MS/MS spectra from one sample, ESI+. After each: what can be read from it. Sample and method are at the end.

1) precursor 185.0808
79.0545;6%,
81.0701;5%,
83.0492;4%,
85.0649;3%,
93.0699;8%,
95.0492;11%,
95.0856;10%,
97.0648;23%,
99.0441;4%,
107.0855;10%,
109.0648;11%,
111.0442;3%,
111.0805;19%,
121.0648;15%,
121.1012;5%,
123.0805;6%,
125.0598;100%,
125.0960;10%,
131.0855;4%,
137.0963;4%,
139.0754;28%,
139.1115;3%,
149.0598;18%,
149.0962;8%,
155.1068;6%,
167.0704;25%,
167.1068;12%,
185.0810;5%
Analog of Hydroxyphenyllactic acid (O=C(O)C(O)Cc1ccc(O)cc1); mass difference +2.0157, +H2. So [M+H]+ of C9H12O4. The formula is firmer than the structure. Observed at 151 s.
Peaks:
79.0545 C6H7+
81.0701 C6H9+
93.0699 C7H9+ (loss of C2H4O4)
95.0492 C6H7O+ (loss of C3H6O3)
95.0856 C7H11+ (loss of C2H2O4)
97.0648 C6H9O+ (loss of C3H4O3)
109.0648 C7H9O+ (loss of C2H4O3)
111.0805 C7H11O+ (loss of C2H2O3)
121.0648 C8H9O+ (loss of CH2O2 + H2O)
125.0598 C7H9O2+ (loss of C2H4O2)
139.0754 C8H11O2+ (loss of CH2O2)
149.0598 C9H9O2+ (loss of 2 H2O)
167.0704 C9H11O3+ (loss of H2O)
185.0810 precursor

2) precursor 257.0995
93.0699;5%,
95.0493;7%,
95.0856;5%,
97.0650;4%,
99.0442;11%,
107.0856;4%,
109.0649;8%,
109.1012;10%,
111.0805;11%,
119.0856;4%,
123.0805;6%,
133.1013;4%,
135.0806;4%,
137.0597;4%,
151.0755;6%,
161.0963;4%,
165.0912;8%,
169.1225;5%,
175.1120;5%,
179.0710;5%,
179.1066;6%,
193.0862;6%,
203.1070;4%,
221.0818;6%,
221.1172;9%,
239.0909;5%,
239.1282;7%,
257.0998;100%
The ion is C10H18NaO6+. Another ion of the same compound would help confirm this. (p = 0.98). Observed at 216 s.
Peaks:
93.0699 C7H9+
95.0493 C6H7O+
95.0856 C7H11+
97.0650 C6H9O+
99.0442 C5H7O2+
107.0856 C8H11+
109.0649 C7H9O+
109.1012 C8H13+
111.0805 C7H11O+
119.0856 C9H11+
135.0806 C9H11O+
137.0597 C8H9O2+
151.0755 C9H11O2+
165.0912 C10H13O2+ (loss of H5NaO4)
179.0710 C10H11O3+ (loss of H7NaO3)
257.0998 precursor

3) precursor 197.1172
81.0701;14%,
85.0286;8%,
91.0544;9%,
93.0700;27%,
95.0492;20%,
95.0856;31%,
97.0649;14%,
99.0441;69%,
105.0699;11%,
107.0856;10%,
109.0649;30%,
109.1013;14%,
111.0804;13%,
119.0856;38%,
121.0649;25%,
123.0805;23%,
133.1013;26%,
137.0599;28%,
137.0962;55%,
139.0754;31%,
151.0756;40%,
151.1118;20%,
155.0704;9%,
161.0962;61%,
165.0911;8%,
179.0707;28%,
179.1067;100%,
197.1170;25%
Level 3: related to the [M+H-H2O]+ ion of 5-(6-Methyl-6-hydroxyheptyl)furan-2(5H)-one, CC(C)(O)CCCCCC1C=CC(=O)O1, with +O -CH2 (+1.9793 Da). Ion formula C11H17O3+. The formula is firmer than the structure. Observed at 228 s.
Peaks:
81.0701 C6H9+
85.0286 C4H5O2+
93.0700 C7H9+
95.0492 C6H7O+
95.0856 C7H11+
97.0649 C6H9O+
99.0441 C5H7O2+ (loss of C6H10O)
105.0699 C8H9+ (loss of C3H8O3)
107.0856 C8H11+ (loss of C3H6O3)
109.0649 C7H9O+ (loss of C4H8O2)
109.1013 C8H13+ (loss of C3H4O3)
111.0804 C7H11O+ (loss of C4H6O2)
119.0856 C9H11+ (loss of C2H6O3)
121.0649 C8H9O+ (loss of C3H8O2)
137.0599 C8H9O2+ (loss of C3H8O)
137.0962 C9H13O+ (loss of C2H4O2)
139.0754 C8H11O2+ (loss of C3H6O)
151.0756 C9H11O2+ (loss of C2H6O)
151.1118 C10H15O+ (loss of CH2O2)
155.0704 C8H11O3+ (loss of C3H6)
161.0962 C11H13O+ (loss of 2 H2O)
179.1067 C11H15O2+ (loss of H2O)
197.1170 precursor

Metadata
Source given for the study: environmental samples
Instrument: Q Exactive
Study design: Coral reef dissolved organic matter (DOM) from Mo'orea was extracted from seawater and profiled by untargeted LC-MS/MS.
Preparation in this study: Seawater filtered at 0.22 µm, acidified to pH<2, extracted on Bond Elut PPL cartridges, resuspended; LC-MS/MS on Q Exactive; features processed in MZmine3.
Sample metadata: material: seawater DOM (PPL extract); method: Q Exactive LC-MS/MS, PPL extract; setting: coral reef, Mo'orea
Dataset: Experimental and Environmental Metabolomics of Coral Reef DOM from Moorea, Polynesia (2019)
